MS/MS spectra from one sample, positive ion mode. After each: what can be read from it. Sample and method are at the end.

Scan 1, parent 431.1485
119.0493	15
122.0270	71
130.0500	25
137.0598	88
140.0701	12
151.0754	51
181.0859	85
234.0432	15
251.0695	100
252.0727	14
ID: Ion C18H27N2O8S+, likely [M+H]+ of C18H26N2O8S; structure open. Class: Carboxylic acids and derivatives. (p = 0.99). tR 77 s.
Possible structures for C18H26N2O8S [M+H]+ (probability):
- 11% COc1cc(C(CCO)SCC(NC(=O)CCC(N)C(=O)O)C(=O)O)ccc1O (in silico)
- 89% other
Peaks:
- 234.0432 = C8H12NO5S+ (loss of C10H15NO3)
- 181.0859 = C10H13O3+
- 151.0754 = C9H11O2+
- 140.0701 = C7H10NO2+
- 137.0598 = C8H9O2+
- 130.0500 = C5H8NO3+
- 122.0270 = C3H8NO2S+
- 119.0493 = C8H7O+

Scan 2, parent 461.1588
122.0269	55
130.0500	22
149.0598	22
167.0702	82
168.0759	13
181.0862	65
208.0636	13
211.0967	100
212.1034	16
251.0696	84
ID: Composition C19H29N2O9S+; not identified further. Class: Carboxylic acids and derivatives. (p = 0.99). tR 78 s.
Peaks:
- 212.1034 = C11H16O4+•
- 211.0967 = C11H15O4+
- 208.0636 = C7H14NO4S+
- 181.0862 = C10H13O3+
- 167.0702 = C9H11O3+
- 149.0598 = C9H9O2+
- 130.0500 = C5H8NO3+
- 122.0269 = C3H8NO2S+

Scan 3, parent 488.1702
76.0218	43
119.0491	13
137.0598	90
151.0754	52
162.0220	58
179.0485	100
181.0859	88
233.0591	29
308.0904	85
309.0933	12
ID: Ion C20H30N3O9S+, likely [M+H]+ of C20H29N3O9S; structure open. Class: Carboxylic acids and derivatives. (p = 0.99). tR 81 s.
Possible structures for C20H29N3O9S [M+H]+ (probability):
- 18% COc1cc(C(CCO)SCC(NC(=O)CCC(N)C(=O)O)C(=O)NCC(=O)O)ccc1O (in silico)
- 6% COc1cc(CC(CO)SCC(NC(=O)CCC(N)C(=O)O)C(=O)NCC(=O)O)ccc1O
- 76% other
Peaks:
- 181.0859 = C10H13O3+
- 162.0220 = C5H8NO3S+
- 151.0754 = C9H11O2+
- 137.0598 = C8H9O2+
- 119.0491 = C8H7O+
- 76.0218 = C2H6NS+

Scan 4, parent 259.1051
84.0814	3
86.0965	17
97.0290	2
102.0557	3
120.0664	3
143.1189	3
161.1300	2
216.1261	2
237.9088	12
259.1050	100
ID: Ion C12H16N2NaO3+, likely [M+Na]+ of C12H16N2O3; structure open. Class: Carboxylic acids and derivatives. Another ion of the same compound would help confirm this. (p = 0.91). tR 85 s.
Peaks:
- 259.1050 = C12H16N2NaO3+ precursor
- 120.0664 = C4H10NO3+ (loss of C8H6NNa)
- 102.0557 = C4H8NO2+ (loss of C8H8NNaO)
- 97.0290 = C5H5O2+ (loss of C7H11N2NaO)
- 86.0965 = C5H12N+ (loss of C7H4NNaO3)
- 84.0814 = C5H10N+ (loss of C7H6NNaO3)

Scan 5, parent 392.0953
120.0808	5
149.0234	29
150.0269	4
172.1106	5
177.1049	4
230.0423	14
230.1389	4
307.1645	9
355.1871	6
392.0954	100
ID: Ion C16H19NNaO9+, likely [M+Na]+ of C16H19NO9; structure open. Another ion of the same compound would help confirm this. (p = 0.93). tR 89 s.
Peaks:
- 392.0954 = C16H19NNaO9+ precursor
- 230.0423 = C10H9NNaO4+ (loss of C6H10O5)
- 172.1106 = C10H15NNa+
- 149.0234 = C8H5O3+
- 120.0808 = C8H10N+

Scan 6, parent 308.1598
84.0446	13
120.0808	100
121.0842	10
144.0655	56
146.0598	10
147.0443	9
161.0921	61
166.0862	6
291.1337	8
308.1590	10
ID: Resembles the [M+H]+ spectrum of Phe-Gln (NC(=O)CCC(NC(=O)C(N)Cc1ccccc1)C(=O)O, m/z 294.1448); the precursor differs by +CH2. 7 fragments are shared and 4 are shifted. Ion C15H22N3O4+, neutral C15H21N3O4. The scaffold is a hypothesis. tR 95 s.
Peaks:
- 308.1590 = C15H22N3O4+ precursor
- 291.1337 = C15H19N2O4+ (loss of NH3)
- 161.0921 = C6H13N2O3+ (loss of C9H9NO)
- 144.0655 = C6H10NO3+ (loss of C9H12N2O)
- 120.0808 = C8H10N+ (loss of C7H12N2O4)
- 84.0446 = C4H6NO+

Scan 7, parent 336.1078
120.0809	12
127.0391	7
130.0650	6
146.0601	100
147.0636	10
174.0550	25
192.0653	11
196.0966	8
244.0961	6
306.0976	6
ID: Composition C16H18NO7+; not identified further. (p = 0.96). tR 98 s.
Peaks:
- 306.0976 = C15H16NO6+ (loss of CH2O)
- 244.0961 = C14H14NO3+ (loss of C2H4O4)
- 196.0966 = C10H14NO3+ (loss of C6H4O4)
- 192.0653 = C10H10NO3+ (loss of C6H8O4)
- 174.0550 = C10H8NO2+ (loss of C6H10O5)
- 146.0601 = C9H8NO+ (loss of C7H10O6)
- 130.0650 = C9H8N+
- 127.0391 = C6H7O3+
- 120.0809 = C8H10N+

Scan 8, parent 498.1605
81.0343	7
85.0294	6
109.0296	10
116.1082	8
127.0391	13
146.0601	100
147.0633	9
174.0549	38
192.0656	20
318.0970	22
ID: Composition C22H28NO12+; not identified further. (p = 0.99). tR 98 s.
Peaks:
- 318.0970 = C16H16NO6+ (loss of C6H12O6)
- 192.0656 = C10H10NO3+
- 174.0549 = C10H8NO2+
- 146.0601 = C9H8NO+
- 127.0391 = C6H7O3+
- 85.0294 = C4H5O2+
- 81.0343 = C5H5O+

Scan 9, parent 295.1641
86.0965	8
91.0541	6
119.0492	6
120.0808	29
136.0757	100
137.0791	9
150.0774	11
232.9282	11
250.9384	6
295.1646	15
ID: C15H22N2O4, [M+H]+: H-Tyr-Leu-OH or an isomer (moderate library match). CC(C)CC(NC(=O)C(N)Cc1ccc(O)cc1)C(=O)O The isomer H-Tyr-Ile-OH (CCC(C)C(NC(=O)C(N)Cc1ccc(O)cc1)C(=O)O) fits about as well. Compound class: Organic acids and derivatives / Carboxylic acids and derivatives. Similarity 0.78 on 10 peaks. tR 102 s.
Peaks:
- 295.1646 = C15H23N2O4+ precursor
- 136.0757 = C8H10NO+ (loss of C7H13NO3)
- 120.0808 = C8H10N+ (loss of C7H13NO4)
- 119.0492 = C8H7O+ (loss of C7H16N2O3)
- 91.0541 = C7H7+
- 86.0965 = C5H12N+

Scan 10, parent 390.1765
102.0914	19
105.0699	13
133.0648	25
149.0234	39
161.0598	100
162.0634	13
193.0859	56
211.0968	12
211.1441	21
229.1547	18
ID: Composition C17H28NO9+; not identified further. (p = 1.00). tR 104 s.
Peaks:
- 211.0968 = C11H15O4+ (loss of C6H13NO5)
- 193.0859 = C11H13O3+ (loss of C6H15NO6)
- 161.0598 = C10H9O2+
- 149.0234 = C8H5O3+
- 133.0648 = C9H9O+
- 105.0699 = C8H9+

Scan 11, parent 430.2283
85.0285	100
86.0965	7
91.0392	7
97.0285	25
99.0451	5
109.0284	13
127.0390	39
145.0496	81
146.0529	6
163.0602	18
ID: Ion C17H36NO11+, likely [M+NH4]+ of C17H32O11; structure open. Class: Fatty Acyls. (p = 0.93). tR 105 s.
Possible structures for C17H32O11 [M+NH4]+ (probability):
- 7% CCCCCOC1OC(CO)C(OC2OC(CO)C(O)C(O)C2O)C(O)C1O
- 4% CCCC(C)OC1OC(COC2OC(CO)C(O)C(O)C2O)C(O)C(O)C1O
- 3% Isopentyl gentiobioside, CC(C)CCOC1OC(COC2OC(CO)C(O)C(O)C2O)C(O)C(O)C1O
- 86% other
Peaks:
- 163.0602 = C6H11O5+
- 145.0496 = C6H9O4+
- 127.0390 = C6H7O3+
- 109.0284 = C6H5O2+
- 99.0451 = C5H7O2+
- 97.0285 = C5H5O2+
- 91.0392 = C3H7O3+
- 85.0285 = C4H5O2+

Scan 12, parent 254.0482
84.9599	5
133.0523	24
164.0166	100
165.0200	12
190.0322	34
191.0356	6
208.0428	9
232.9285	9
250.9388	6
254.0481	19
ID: Ion C11H12NO4S+, likely [M+H]+ of C11H11NO4S; structure open. Class: Indoles and derivatives. (p = 0.97). tR 106 s.
Peaks:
- 254.0481 = C11H12NO4S+ precursor
- 208.0428 = C10H10NO2S+ (loss of CH2O2)
- 190.0322 = C10H8NOS+ (loss of CH2O2 + H2O)
- 164.0166 = C8H6NOS+ (loss of C3H6O3)
- 133.0523 = C8H7NO+•

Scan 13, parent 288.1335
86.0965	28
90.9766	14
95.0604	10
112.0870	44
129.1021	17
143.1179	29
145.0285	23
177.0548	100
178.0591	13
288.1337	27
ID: Composition C15H18N3O3+; not identified further. (p = 0.99). tR 107 s.
Peaks:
- 288.1337 = C15H18N3O3+ precursor
- 177.0548 = C10H9O3+ (loss of C5H9N3)
- 145.0285 = C9H5O2+ (loss of C6H13N3O)
- 129.1021 = C6H13N2O+ (loss of C9H5NO2)
- 112.0870 = C5H10N3+ (loss of C10H8O3)
- 95.0604 = C5H7N2+ (loss of C10H11NO3)
- 86.0965 = C5H12N+

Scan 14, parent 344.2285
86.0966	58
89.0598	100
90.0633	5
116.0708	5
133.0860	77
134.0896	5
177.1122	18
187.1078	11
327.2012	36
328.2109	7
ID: Composition C14H34NO8+; not identified further. Class: Organooxygen compounds. (p = 1.00). tR 108 s.
Peaks:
- 327.2012 = C14H31O8+ (loss of NH3)
- 177.1122 = C8H17O4+ (loss of C6H17NO4)
- 133.0860 = C6H13O3+
- 89.0598 = C4H9O2+

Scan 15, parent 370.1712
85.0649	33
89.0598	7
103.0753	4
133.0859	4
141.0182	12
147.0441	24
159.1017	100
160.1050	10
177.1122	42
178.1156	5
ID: Ion C14H28NO10+, likely [M+NH4]+ of C14H24O10; structure open. (p = 0.97). tR 117 s.
Peaks:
- 177.1122 = C8H17O4+ (loss of C6H11NO6)
- 159.1017 = C8H15O3+
- 147.0441 = C9H7O2+
- 141.0182 = C6H5O4+
- 133.0859 = C6H13O3+
- 103.0753 = C5H11O2+
- 89.0598 = C4H9O2+
- 85.0649 = C5H9O+

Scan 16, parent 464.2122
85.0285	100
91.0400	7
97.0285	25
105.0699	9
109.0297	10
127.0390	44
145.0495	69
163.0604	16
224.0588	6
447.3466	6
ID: Ion C20H34NO11+, likely [M+NH4]+ of C20H30O11; structure open. Class: Organooxygen compounds. (p = 0.98). tR 119 s.
Possible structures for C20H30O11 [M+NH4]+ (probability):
- 13% OCC1OC(OCC2OC(OCCc3ccccc3)C(O)C(O)C2O)C(O)C(O)C1O
- 7% Phenethyl sophoroside, OCC1OC(OC2C(OCCc3ccccc3)OC(CO)C(O)C2O)C(O)C(O)C1O
- 80% other
Peaks:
- 163.0604 = C6H11O5+
- 145.0495 = C6H9O4+
- 127.0390 = C6H7O3+
- 105.0699 = C8H9+
- 97.0285 = C5H5O2+
- 91.0400 = C3H7O3+
- 85.0285 = C4H5O2+

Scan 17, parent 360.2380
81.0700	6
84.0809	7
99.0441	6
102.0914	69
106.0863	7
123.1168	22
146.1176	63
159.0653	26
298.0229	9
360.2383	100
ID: Ion C18H34NO6+, likely [M+H]+ of C18H33NO6; structure open. (p = 0.96). tR 121 s.
Possible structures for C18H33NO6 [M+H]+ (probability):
- 4% COC(=O)CCC(=O)OC1CC(C)(C)N(OCC(C)(C)O)C(C)(C)C1
- 3% CC(C)(O)CON1C(C)(C)CC(OC(=O)CCCC(=O)O)CC1(C)C
- 3% CC1(C)CC(O)CC(C)(C)N1CCOCCOC(=O)CCCC(=O)O (in silico)
- 90% other
Peaks:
- 360.2383 = C18H34NO6+ precursor
- 159.0653 = C7H11O4+
- 146.1176 = C7H16NO2+
- 123.1168 = C9H15+
- 106.0863 = C4H12NO2+
- 102.0914 = C5H12NO+
- 99.0441 = C5H7O2+
- 84.0809 = C5H10N+
- 81.0700 = C6H9+

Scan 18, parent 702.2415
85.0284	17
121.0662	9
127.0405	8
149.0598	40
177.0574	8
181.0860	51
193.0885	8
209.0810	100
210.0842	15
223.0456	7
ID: Formula C32H36FN5O12 ([M+H]+), rings plus double bonds: 17. No structure assigned. tR 125 s.
Peaks:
- 193.0885 = C9H10FN4+
- 181.0860 = C10H13O3+
- 177.0574 = C8H6FN4+
- 149.0598 = C9H9O2+
- 127.0405 = C3H8FO4+
- 121.0662 = C5H10FO2+
- 85.0284 = C4H5O2+

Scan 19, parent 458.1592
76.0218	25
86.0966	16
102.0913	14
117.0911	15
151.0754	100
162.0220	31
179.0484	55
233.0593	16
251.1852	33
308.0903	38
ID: Ion C19H28N3O8S+, likely [M+H]+ of C19H27N3O8S; structure open. Class: Carboxylic acids and derivatives. (p = 0.91). tR 127 s.
Peaks:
- 162.0220 = C5H8NO3S+
- 151.0754 = C9H11O2+
- 117.0911 = C6H13O2+
- 102.0913 = C5H12NO+
- 86.0966 = C5H12N+
- 76.0218 = C2H6NS+

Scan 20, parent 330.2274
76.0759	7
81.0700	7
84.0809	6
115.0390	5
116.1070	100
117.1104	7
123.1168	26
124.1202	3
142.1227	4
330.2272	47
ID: Ion C17H32NO5+, likely [M+H]+ of C17H31NO5; structure open. Class: Fatty Acyls. (p = 0.97). tR 127 s.
Possible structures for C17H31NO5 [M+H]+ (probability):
- 9% COCCN1C(C)(C)CC(OC(=O)CCCC(=O)O)CC1(C)C (in silico)
- 6% COCCN1C(C)(C)CC(OC(=O)CCC(=O)OC)CC1(C)C (in silico)
- 85% other
Peaks:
- 330.2272 = C17H32NO5+ precursor
- 142.1227 = C8H16NO+ (loss of C9H16O4)
- 123.1168 = C9H15+
- 116.1070 = C6H14NO+
- 115.0390 = C5H7O3+
- 84.0809 = C5H10N+
- 81.0700 = C6H9+
- 76.0759 = C3H10NO+

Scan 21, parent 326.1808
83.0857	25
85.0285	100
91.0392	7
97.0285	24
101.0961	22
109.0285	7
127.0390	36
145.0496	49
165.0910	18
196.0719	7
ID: Ion C13H28NO8+, likely [M+NH4]+ of C13H24O8; structure open. Class: Fatty Acyls. (p = 0.95). tR 128 s.
Peaks:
- 165.0910 = C10H13O2+ (loss of C3H15NO6)
- 145.0496 = C6H9O4+ (loss of C7H19NO4)
- 127.0390 = C6H7O3+ (loss of C7H21NO5)
- 109.0285 = C6H5O2+
- 101.0961 = C6H13O+
- 97.0285 = C5H5O2+
- 91.0392 = C3H7O3+
- 85.0285 = C4H5O2+
- 83.0857 = C6H11+

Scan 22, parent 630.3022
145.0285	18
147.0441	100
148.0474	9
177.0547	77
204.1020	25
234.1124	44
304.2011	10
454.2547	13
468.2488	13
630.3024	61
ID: Ion C32H44N3O10+, likely [M+H]+ of C32H43N3O10; structure open. Class: Cinnamic acids and derivatives. (p = 1.00). tR 128 s.
Peaks:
- 630.3024 = C32H44N3O10+ precursor
- 468.2488 = C26H34N3O5+ (loss of C6H10O5)
- 454.2547 = C22H36N3O7+ (loss of C10H8O3)
- 304.2011 = C17H26N3O2+
- 234.1124 = C13H16NO3+
- 204.1020 = C12H14NO2+
- 177.0547 = C10H9O3+
- 147.0441 = C9H7O2+
- 145.0285 = C9H5O2+

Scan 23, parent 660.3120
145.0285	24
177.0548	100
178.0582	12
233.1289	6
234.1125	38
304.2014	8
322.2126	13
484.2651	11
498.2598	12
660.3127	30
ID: Ion C33H46N3O11+, likely [M+H]+ of C33H45N3O11; structure open. (p = 1.00). tR 130 s.
Possible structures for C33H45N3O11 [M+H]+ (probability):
- 6% COc1cc(C=CC(=O)NCCCNCCCCNC(=O)C=Cc2ccc(OC3OC(CO)C(O)C(O)C3O)c(OC)c2)ccc1O (in silico)
- 4% COc1cc(C=CC(=O)NCCCCNCCCNC(=O)C=Cc2ccc(OC3OC(CO)C(O)C(O)C3O)c(OC)c2)ccc1O (in silico)
- 90% other
Peaks:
- 660.3127 = C33H46N3O11+ precursor
- 498.2598 = C27H36N3O6+ (loss of C6H10O5)
- 484.2651 = C23H38N3O8+ (loss of C10H8O3)
- 322.2126 = C17H28N3O3+
- 304.2014 = C17H26N3O2+
- 234.1125 = C13H16NO3+
- 233.1289 = C13H17N2O2+
- 177.0548 = C10H9O3+
- 145.0285 = C9H5O2+

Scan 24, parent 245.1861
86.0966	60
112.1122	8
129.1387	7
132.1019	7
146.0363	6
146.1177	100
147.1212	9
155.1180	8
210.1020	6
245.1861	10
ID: Ion C12H25N2O3+, likely [M+H]+ of C12H24N2O3; structure open. Class: Carboxylic acids and derivatives. (p = 0.99). tR 134 s.
Peaks:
- 245.1861 = C12H25N2O3+ precursor
- 155.1180 = C8H15N2O+ (loss of C4H10O2)
- 146.1177 = C7H16NO2+ (loss of C5H9NO)
- 132.1019 = C6H14NO2+ (loss of C6H11NO)
- 129.1387 = C7H17N2+ (loss of C5H8O3)
- 112.1122 = C7H14N+ (loss of C5H11NO3)
- 86.0966 = C5H12N+ (loss of C7H13NO3)

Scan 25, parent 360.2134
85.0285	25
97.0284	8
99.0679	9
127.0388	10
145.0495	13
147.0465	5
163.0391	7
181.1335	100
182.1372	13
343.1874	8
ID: Best ion formula, uncertain: C16H30N3O6+. (p = 0.59). tR 138 s.
Peaks:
- 343.1874 = C16H27N2O6+ (loss of NH3)
- 181.1335 = C10H17N2O+ (loss of C6H13NO5)
- 163.0391 = C9H7O3+ (loss of C7H23N3O3)
- 145.0495 = C6H9O4+
- 127.0388 = C6H7O3+
- 97.0284 = C5H5O2+
- 85.0285 = C4H5O2+

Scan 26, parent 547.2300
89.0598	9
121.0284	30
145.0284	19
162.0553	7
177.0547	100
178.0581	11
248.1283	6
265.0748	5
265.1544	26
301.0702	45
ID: Ion C27H35N2O10+, likely [M+H]+ of C27H34N2O10; structure open. (p = 0.96). tR 140 s.
Possible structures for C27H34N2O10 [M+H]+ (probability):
- 20% COc1cc(C=CC(=O)NCCCCN)ccc1OC1OC(COC(=O)c2ccc(O)cc2)C(O)C(O)C1O (in silico)
- 80% other
Peaks:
- 301.0702 = C16H13O6+
- 265.1544 = C14H21N2O3+
- 248.1283 = C14H18NO3+
- 177.0547 = C10H9O3+
- 162.0553 = C9H8NO2+
- 145.0284 = C9H5O2+
- 121.0284 = C7H5O2+
- 89.0598 = C4H9O2+

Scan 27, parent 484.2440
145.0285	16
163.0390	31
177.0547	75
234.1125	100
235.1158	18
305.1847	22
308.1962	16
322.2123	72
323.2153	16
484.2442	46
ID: Composition C26H34N3O6+; not identified further. (p = 1.00). tR 144 s.
Peaks:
- 484.2442 = C26H34N3O6+ precursor
- 322.2123 = C17H28N3O3+ (loss of C9H6O3)
- 308.1962 = C16H26N3O3+ (loss of C10H8O3)
- 305.1847 = C17H25N2O3+ (loss of C9H9NO3)
- 234.1125 = C13H16NO3+
- 177.0547 = C10H9O3+
- 163.0390 = C9H7O3+
- 145.0285 = C9H5O2+

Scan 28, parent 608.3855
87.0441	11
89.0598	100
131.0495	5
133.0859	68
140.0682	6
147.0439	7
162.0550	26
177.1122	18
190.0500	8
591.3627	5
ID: Composition C26H58NO14+; not identified further. Class: Organooxygen compounds. (p = 0.99). tR 147 s.
Peaks:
- 190.0500 = C10H8NO3+
- 177.1122 = C8H17O4+
- 162.0550 = C9H8NO2+
- 147.0439 = C9H7O2+
- 133.0859 = C6H13O3+
- 131.0495 = C9H7O+
- 89.0598 = C4H9O2+
- 87.0441 = C4H7O2+

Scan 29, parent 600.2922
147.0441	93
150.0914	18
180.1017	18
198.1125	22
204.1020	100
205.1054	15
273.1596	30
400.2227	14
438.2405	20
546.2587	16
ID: Ion C31H42N3O9+, likely [M+H]+ of C31H41N3O9; structure open. (p = 0.93). tR 147 s.
Possible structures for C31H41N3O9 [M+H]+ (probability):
- 14% O=C(C=Cc1ccc(O)cc1)NCCCN(CCCCNCC(=O)C(O)C(O)C(O)CO)C(=O)C=Cc1ccc(O)cc1 (in silico)
- 86% other
Peaks:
- 546.2587 = C31H36N3O6+ (loss of 3 H2O)
- 400.2227 = C22H30N3O4+
- 273.1596 = C16H21N2O2+
- 204.1020 = C12H14NO2+
- 198.1125 = C10H16NO3+
- 180.1017 = C10H14NO2+
- 150.0914 = C9H12NO+
- 147.0441 = C9H7O2+

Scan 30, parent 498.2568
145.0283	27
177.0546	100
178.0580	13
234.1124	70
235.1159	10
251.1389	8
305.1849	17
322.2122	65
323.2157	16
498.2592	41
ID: Ion C27H36N3O6+, likely [M+H]+ of C27H35N3O6; structure open. (p = 0.98). tR 151 s.
Possible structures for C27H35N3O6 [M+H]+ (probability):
- 12% Di-feruloyl-spermidine, COc1cc(C=CC(=O)NCCCCNCCCNC(=O)C=Cc2ccc(O)c(OC)c2)ccc1O
- 8% COc1cc(C=CC(=O)NCCCN(CCCCN)C(=O)C=Cc2ccc(O)c(OC)c2)ccc1O
- 80% other
Peaks:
- 498.2592 = C27H36N3O6+ precursor
- 322.2122 = C17H28N3O3+ (loss of C10H8O3)
- 305.1849 = C17H25N2O3+ (loss of C10H11NO3)
- 251.1389 = C13H19N2O3+
- 234.1124 = C13H16NO3+
- 177.0546 = C10H9O3+
- 145.0283 = C9H5O2+

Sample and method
Organism: Zea mays with Bacillus subtilis
Mass spectrometer: Q-Exactive
Preparation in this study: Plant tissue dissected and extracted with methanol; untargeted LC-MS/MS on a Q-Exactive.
Extract: methanol
Material: corn plant tissue
Treatment: Bacillus subtilis inoculation
Data set: Corn-Bacillus Interaction V
